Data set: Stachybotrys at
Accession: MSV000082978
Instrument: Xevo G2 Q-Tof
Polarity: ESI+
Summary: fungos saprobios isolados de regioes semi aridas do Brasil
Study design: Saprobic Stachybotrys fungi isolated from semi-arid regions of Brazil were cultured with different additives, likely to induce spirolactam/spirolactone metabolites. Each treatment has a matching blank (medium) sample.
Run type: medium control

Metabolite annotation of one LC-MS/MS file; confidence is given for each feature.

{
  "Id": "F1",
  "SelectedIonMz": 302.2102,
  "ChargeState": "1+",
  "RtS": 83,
  "peak_list": {"231.170": 58, "203.138": [72, "C9H19N2O3+"], "172.116": 46, "171.113": 179, "158.118": 44, "157.134": 55, "144.120": 103, "143.118": [999, "C7H15N2O+"], "132.102": [136, "C6H14NO2+"], "120.081": [70, "C8H10N+"], "86.096": [209, "C5H12N+"], "84.080": [54, "C5H10N+"], "72.081": [557, "C4H10N+"], "70.064": [59, "C4H8N+"]}
}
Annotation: Level 3: related to the [M+H]+ ion of H-Leu-Ile-OH, CCC(C)C(NC(=O)C(N)CC(C)C)C(=O)O, with +C2H3NO (+57.0215 Da). Ion C14H28N3O4+, neutral C14H27N3O4. The formula is firmer than the structure.

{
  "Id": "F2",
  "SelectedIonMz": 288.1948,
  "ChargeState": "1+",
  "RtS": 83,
  "peak_list": {"189.123": [152, "C8H17N2O3+"], "166.087": 75, "157.096": [110, "C7H13N2O2+"], "143.117": [127, "C7H15N2O+"], "133.104": 48, "132.102": [253, "C6H14NO2+"], "130.105": 71, "129.102": [999, "C6H13N2O+"], "120.081": [130, "C8H10N+"], "86.096": [264, "C5H12N+"], "73.084": 62, "72.081": [608, "C4H10N+"], "70.065": [138, "C4H8N+"], "55.054": [66, "C4H7+"]}
}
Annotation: C13H26N3O4+; most likely C13H25N3O4 as [M+H]+. No structure assigned. Likely class: Carboxylic acids and derivatives. (p = 0.94).
Structure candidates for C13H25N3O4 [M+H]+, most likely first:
- Gly-Val-Leu, CC(C)CC(NC(=O)C(NC(=O)CN)C(C)C)C(=O)O, p=32%
- Gly-Val-Ile, CCC(C)C(NC(=O)C(NC(=O)CN)C(C)C)C(=O)O, p=7%
- something else, p=61%

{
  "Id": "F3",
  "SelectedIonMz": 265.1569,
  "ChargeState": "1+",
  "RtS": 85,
  "peak_list": {"175.085": [77, "C10H11N2O+"], "166.085": [246, "C9H12NO2+"], "121.083": 145, "120.081": [835, "C8H10N+"], "116.070": [182, "C5H10NO2+"], "105.044": [50, "C6H5N2+"], "104.056": 67, "103.054": [200, "C8H7+"], "93.069": [55, "C7H9+"], "91.054": [110, "C7H7+"], "86.097": [118, "C5H12N+"], "72.080": [999, "C4H10N+"], "70.065": [253, "C4H8N+"], "55.054": [139, "C4H7+"]}
}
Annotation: C14H21N2O3+; most likely C14H20N2O3 as [M+H]+. No structure assigned. Likely class: Carboxylic acids and derivatives. (p = 0.94)

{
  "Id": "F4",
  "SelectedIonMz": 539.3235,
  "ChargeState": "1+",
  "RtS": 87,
  "peak_list": {"539.317": [999, "C25H43N6O7+ (precursor)"], "464.288": [39, "C23H38N5O5+"], "329.181": [142, "C14H25N4O5+"], "272.160": [45, "C12H22N3O4+"], "183.149": [109, "C10H19N2O+"], "169.133": [79, "C9H17N2O+"], "155.081": [212, "C7H11N2O2+"], "129.102": [39, "C6H13N2O+"], "127.086": [185, "C6H11N2O+"], "120.081": [57, "C8H10N+"], "86.096": [104, "C5H12N+"], "86.060": [34, "C4H8NO+"], "72.081": [35, "C4H10N+"], "70.065": [209, "C4H8N+"]}
}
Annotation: C25H43N6O7+; most likely C25H42N6O7 as [M+H]+. No structure assigned. Likely class: Polypeptides. (p = 0.96)

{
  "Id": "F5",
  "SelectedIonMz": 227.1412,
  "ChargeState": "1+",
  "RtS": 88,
  "peak_list": {"227.139": [999, "C11H19N2O3+ (precursor)"], "209.128": [303, "C11H17N2O2+"], "199.145": 314, "181.134": [195, "C10H17N2O+"], "163.943": 115, "153.138": [288, "C9H17N2+"], "141.101": [115, "C7H13N2O+"], "116.071": [213, "C5H10NO2+"], "114.055": [164, "C5H8NO2+"], "86.096": [504, "C5H12N+"], "86.059": [439, "C4H8NO+"], "72.079": 122, "70.064": [377, "C4H8N+"], "68.049": [261, "C4H6N+"]}
}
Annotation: C11H19N2O3+; most likely C11H18N2O3 as [M+H]+. No structure assigned. Likely class: Carboxylic acids and derivatives. (p = 0.98).
Structure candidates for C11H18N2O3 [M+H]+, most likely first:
- CC(C)CC1NC(=O)C2C(O)CCN2C1=O, p=30%
- CCC(C)C1NC(=O)C2C(O)CCN2C1=O, p=22%
- cyclo(L-Leu-L-4-Hyp), CC(C)CC1NC(=O)C2CC(O)CN2C1=O, p=9%
- CCC(C)C1NC(=O)C2CCC(O)N2C1=O, p=4%
- CCC(C)C1NC(=O)C2CC(O)CN2C1=O, p=4%
- something else, p=31%

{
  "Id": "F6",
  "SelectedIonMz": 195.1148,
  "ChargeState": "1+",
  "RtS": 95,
  "peak_list": {"195.112": [999, "C10H15N2O2+ (precursor)"], "169.134": 38, "154.075": 38, "151.124": 38, "135.091": 21, "135.046": 49, "122.083": 23, "107.048": [37, "C7H7O+"], "99.064": 68, "98.059": [591, "C5H8NO+"], "85.029": [46, "C4H5O2+"], "71.068": 63, "70.065": [571, "C4H8N+"], "55.054": [27, "C4H7+"]}
}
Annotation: Ion formula C10H15N2O2+; adduct and structure open. (p = 1.00)

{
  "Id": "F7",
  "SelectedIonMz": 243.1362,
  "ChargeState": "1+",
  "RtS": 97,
  "peak_list": {"198.133": 44, "197.129": [258, "C10H17N2O2+"], "183.112": [24, "C9H15N2O2+"], "152.107": [31, "C9H14NO+"], "141.066": 22, "133.104": 43, "132.101": [617, "C6H14NO2+"], "130.085": [32, "C6H12NO2+"], "129.065": [63, "C5H9N2O2+"], "113.071": 24, "87.099": 48, "86.096": [999, "C5H12N+"], "84.044": [605, "C4H6NO+"], "70.064": [34, "C4H8N+"]}
}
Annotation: Level 3: related to the [M+H]+ ion of Pyroglutamylvaline, CC(C)C(NC(=O)C1CCC(=O)N1)C(=O)O, with +CH2 (+14.0157 Da). So [M+H]+ of C11H18N2O4. Probably one more CH2 (methylated form or homolog); the site is not known. The link is tentative.

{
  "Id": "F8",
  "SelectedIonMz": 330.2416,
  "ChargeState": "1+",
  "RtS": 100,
  "peak_list": {"231.171": [224, "C11H23N2O3+"], "201.125": 108, "199.144": [316, "C10H19N2O2+"], "197.128": [102, "C10H17N2O2+"], "185.165": [167, "C10H21N2O+"], "173.128": [559, "C8H17N2O2+"], "172.152": 123, "171.148": [999, "C9H19N2O+"], "169.133": [288, "C9H17N2O+"], "132.103": 90, "120.080": [202, "C8H10N+"], "86.096": [319, "C5H12N+"], "72.080": [592, "C4H10N+"], "70.065": [322, "C4H8N+"]}
}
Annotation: C16H32N3O4+; most likely C16H31N3O4 as [M+H]+. No structure assigned. (p = 0.96).
Structure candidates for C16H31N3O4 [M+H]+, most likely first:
- Val-Val-Ile, CCC(C)C(NC(=O)C(NC(=O)C(N)C(C)C)C(C)C)C(=O)O, p=30%
- Val-Val-Leu, CC(C)CC(NC(=O)C(NC(=O)C(N)C(C)C)C(C)C)C(=O)O, p=9%
- something else, p=61%

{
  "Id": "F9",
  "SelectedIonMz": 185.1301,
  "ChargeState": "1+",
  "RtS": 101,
  "peak_list": {"185.129": [119, "C9H17N2O2+ (precursor)"], "168.063": 100, "157.131": 157, "140.106": [288, "C8H14NO+"], "114.091": [391, "C6H12NO+"], "114.055": [140, "C5H8NO2+"], "112.113": 651, "97.970": 113, "87.100": 150, "86.097": [999, "C5H12N+"], "85.028": [235, "C4H5O2+"], "84.043": [129, "C4H6NO+"], "70.066": [120, "C4H8N+"], "69.070": [208, "C5H9+"]}
}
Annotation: C9H17N2O2+; most likely C9H16N2O2 as [M+H]+. No structure assigned. Likely class: Carboxylic acids and derivatives. (p = 0.93).
Structure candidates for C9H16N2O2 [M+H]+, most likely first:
- 3-[(2S)-Butan-2-yl]-6-methylpiperazine-2,5-dione, CCC(C)C1NC(=O)C(C)NC1=O, p=32%
- 3-methyl-6-(2-methylpropyl)piperazine-2,5-dione, CC(C)CC1NC(=O)C(C)NC1=O, p=7%
- something else, p=61%

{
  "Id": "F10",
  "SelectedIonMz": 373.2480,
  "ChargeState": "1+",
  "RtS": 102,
  "peak_list": {"260.162": 352, "242.150": 131, "215.138": [102, "C10H19N2O3+"], "197.130": 85, "189.123": [507, "C8H17N2O3+"], "185.129": [556, "C9H17N2O2+"], "157.133": [296, "C8H17N2O+"], "148.059": 96, "143.117": [143, "C7H15N2O+"], "132.102": [286, "C6H14NO2+"], "129.066": [127, "C5H9N2O2+"], "120.081": [158, "C8H10N+"], "86.096": [999, "C5H12N+"], "70.065": [142, "C4H8N+"]}
}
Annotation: C17H33N4O5+; most likely C17H32N4O5 as [M+H]+. No structure assigned. Likely class: Polypeptides. (p = 0.94)

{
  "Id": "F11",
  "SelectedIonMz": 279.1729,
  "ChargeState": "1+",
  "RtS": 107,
  "peak_list": {"166.084": [90, "C9H12NO2+"], "149.023": [368, "C8H5O3+"], "137.078": 87, "136.074": 139, "121.086": 133, "120.081": [568, "C8H10N+"], "108.050": 45, "107.049": [102, "C7H7O+"], "105.044": [43, "C6H5N2+"], "103.055": [126, "C8H7+"], "87.099": 54, "86.096": [999, "C5H12N+"], "84.081": [70, "C5H10N+"], "69.070": [114, "C5H9+"]}
}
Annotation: C15H23N2O3+; most likely C15H22N2O3 as [M+H]+. No structure assigned. Likely class: Carboxylic acids and derivatives. (p = 0.91).
Structure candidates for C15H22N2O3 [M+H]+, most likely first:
- H-Leu-Phe-OH, CC(C)CC(N)C(=O)NC(Cc1ccccc1)C(=O)O, p=12%
- H-Ile-Phe, CCC(C)C(N)C(=O)NC(Cc1ccccc1)C(=O)O, p=5%
- something else, p=83%

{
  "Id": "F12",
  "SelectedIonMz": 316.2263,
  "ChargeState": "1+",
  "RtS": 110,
  "peak_list": {"293.107": 47, "245.187": [53, "C12H25N2O3+"], "203.140": [146, "C12H17N3+•"], "186.130": 47, "185.129": 230, "158.136": 125, "157.133": [912, "C8H17N2O+"], "132.102": [210, "C6H14NO2+"], "129.100": 57, "120.080": [189, "C8H10N+"], "86.096": [999, "C5H12N+"], "84.082": [51, "C5H10N+"], "70.066": 95, "69.071": [70, "C5H9+"]}
}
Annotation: C15H30N3O4+; most likely C15H29N3O4 as [M+H]+. No structure assigned. (p = 0.96).
Structure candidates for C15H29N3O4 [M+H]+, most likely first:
- Ala-Ile-Ile, CCC(C)C(NC(=O)C(NC(=O)C(C)N)C(C)CC)C(=O)O, p=8%
- Ala-Ile-Leu, CCC(C)C(NC(=O)C(C)N)C(=O)NC(CC(C)C)C(=O)O, p=6%
- Ala-Leu-Ile, CCC(C)C(NC(=O)C(CC(C)C)NC(=O)C(C)N)C(=O)O, p=5%
- Ala-Leu-Leu, CC(C)CC(NC(=O)C(CC(C)C)NC(=O)C(C)N)C(=O)O, p=3%
- something else, p=78%
